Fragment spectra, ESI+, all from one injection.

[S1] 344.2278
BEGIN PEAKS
89.060 [100] = C4H9O2+
133.086 [59] = C6H13O3+
86.097 [43]
72.081 [43]
70.065 [31]
327.201 [28] = C14H31O8+ (NH3 lost)
84.081 [17]
186.123 [13]
214.119 [9]
177.112 [7] = C8H17O4+
116.071 [7]
129.102 [6]
74.061 [5]
312.965 [5]
144.066 [5]
110.071 [5]
126.055 [4]
187.107 [4]
155.848 [4]
119.085 [3]
END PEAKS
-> Ion formula C14H34NO8+; adduct and structure open. Likely class: Organooxygen compounds. Observed at 2.2 min.

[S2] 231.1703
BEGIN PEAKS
72.081 [100] = C4H10N+
86.096 [69] = C5H12N+
158.096 [15]
132.102 [5] = C6H14NO2+ (C5H9NO lost)
231.170 [4] = C11H23N2O3+ (precursor)
188.071 [3]
55.055 [3]
70.066 [2]
112.953 [2]
84.081 [2]
69.070 [2]
END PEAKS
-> Ion formula C11H23N2O3+; adduct and structure open. Likely class: Carboxylic acids and derivatives. Observed at 2.2 min.

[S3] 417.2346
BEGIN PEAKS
72.081 [100] = C4H10N+
86.096 [63] = C5H12N+
187.071 [32] = C7H11N2O4+
201.123 [31] = C9H17N2O3+
231.170 [21] = C11H23N2O3+
159.076 [12] = C6H11N2O3+
70.065 [10] = C4H8N+
229.119 [10]
132.102 [10] = C6H14NO2+
84.081 [9] = C5H10N+
102.054 [8] = C4H8NO2+
189.123 [7] = C8H17N2O3+
300.158 [6]
244.751 [6]
143.117 [6] = C7H15N2O+
175.877 [6]
55.055 [5] = C4H7+
END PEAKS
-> Ion C18H33N4O7+, likely [M+H]+ of C18H32N4O7; structure open. Observed at 2.2 min.

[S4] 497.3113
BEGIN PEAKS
497.312 [100] = C28H41N4O4+ (precursor)
112.112 [23] = C7H14N+
377.255 [20] = C20H33N4O3+
129.139 [20] = C7H17N2+
362.243 [19] = C20H32N3O3+
86.096 [9] = C5H12N+
147.044 [8] = C9H7O2+
84.081 [8] = C5H10N+
303.171 [7] = C17H23N2O3+
155.118 [7] = C8H15N2O+
107.049 [6] = C7H7O+
204.101 [6] = C12H14NO2+
360.231 [6] = C25H30NO+
351.274 [5]
100.075 [5] = C5H10NO+
72.081 [4] = C4H10N+
120.066 [4] = C4H10NO3+
335.719 [4]
137.026 [4]
END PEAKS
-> Ion C28H41N4O4+, likely [M+H]+ of C28H40N4O4; structure open. Observed at 2.2 min.
Possible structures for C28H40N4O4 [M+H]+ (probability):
  O=C1CC(c2ccc(O)cc2)NCCCNCCCCN(C(=O)CCc2ccc(O)cc2)CCCN1 (in silico) 0.20
  not listed 0.80

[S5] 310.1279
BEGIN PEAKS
132.081 [100] = C9H10N+
264.122 [54] = C14H18NO4+ (CH2O2 lost)
178.086 [34] = C10H12NO2+
310.127 [6] = C15H20NO6+ (precursor)
86.096 [6] = C5H12N+
265.126 [5]
87.044 [5] = C4H7O2+
105.070 [4] = C8H9+
133.084 [4]
72.081 [4]
84.081 [3]
70.065 [3]
130.065 [3]
129.102 [1]
150.091 [1]
117.058 [1]
END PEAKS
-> C15H20NO6+ fits the precursor and fragments; [M+H]+ of C15H19NO6. Structure not assigned. Observed at 2.2 min.

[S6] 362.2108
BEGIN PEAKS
86.097 [100] = C5H12N+
72.081 [80] = C4H10N+
185.165 [56] = C10H21N2O+
70.065 [28] = C4H8N+
213.159 [10] = C11H21N2O2+
84.081 [10] = C5H10N+
194.105 [9]
243.169 [8]
129.102 [6] = C6H13N2O+
356.158 [6]
332.137 [6]
147.079 [6]
114.976 [6]
END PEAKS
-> Ion C16H32N3O4S+, likely [M+H]+ of C16H31N3O4S; structure open. Likely class: Polypeptides. Observed at 2.3 min.
Possible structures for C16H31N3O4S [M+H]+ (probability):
  Ile-Val-Met, CCC(C)C(N)C(=O)NC(C(=O)NC(CCSC)C(=O)O)C(C)C 0.19
  Leu-Val-Met, CSCCC(NC(=O)C(NC(=O)C(N)CC(C)C)C(C)C)C(=O)O 0.05
  Val-Ile-Met, CCC(C)C(NC(=O)C(N)C(C)C)C(=O)NC(CCSC)C(=O)O 0.04
  not listed 0.72

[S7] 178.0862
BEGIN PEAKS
132.081 [100] = C9H10N+ (CH2O2 lost)
178.086 [12] = C10H12NO2+ (precursor)
119.049 [5] = C8H7O+ (C2H5NO lost)
131.974 [5]
149.985 [5]
146.961 [4]
155.975 [4]
133.084 [4]
128.951 [4]
88.021 [2]
58.066 [2]
91.054 [2]
END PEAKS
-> Ion C10H12NO2+, likely [M+H]+ of C10H11NO2; structure open. Observed at 2.4 min.
Possible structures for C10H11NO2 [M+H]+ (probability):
  1,2,3,4-Tetrahydroisoquinoline-3-carboxylic acid, O=C(O)C1Cc2ccccc2CN1 0.12
  O=C(O)C1NCCc2ccccc21 0.03
  not listed 0.85

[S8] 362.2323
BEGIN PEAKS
362.233 [100] = C21H32NO4+ (precursor)
315.181 [77] = C19H25NO3+•
86.096 [64] = C5H12N+
120.081 [52] = C8H10N+
72.081 [52] = C4H10N+
116.070 [46] = C5H10NO2+
316.187 [42]
70.065 [22] = C4H8N+
185.165 [22]
300.170 [20]
219.149 [18]
84.081 [11] = C5H10N+
261.171 [10] = C16H23NO2+•
288.168 [9]
344.222 [8] = C21H30NO3+ (H2O lost)
84.044 [8] = C4H6NO+
110.071 [7]
221.130 [7]
301.173 [6]
129.102 [6]
102.055 [6] = C4H8NO2+
83.060 [6]
END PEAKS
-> Formula only (level 4): C21H31NO4, [M+H]+. Observed at 2.5 min.

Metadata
Sample origin: Rattus norvegicus
Instrument: maXis
Material: feces
Method: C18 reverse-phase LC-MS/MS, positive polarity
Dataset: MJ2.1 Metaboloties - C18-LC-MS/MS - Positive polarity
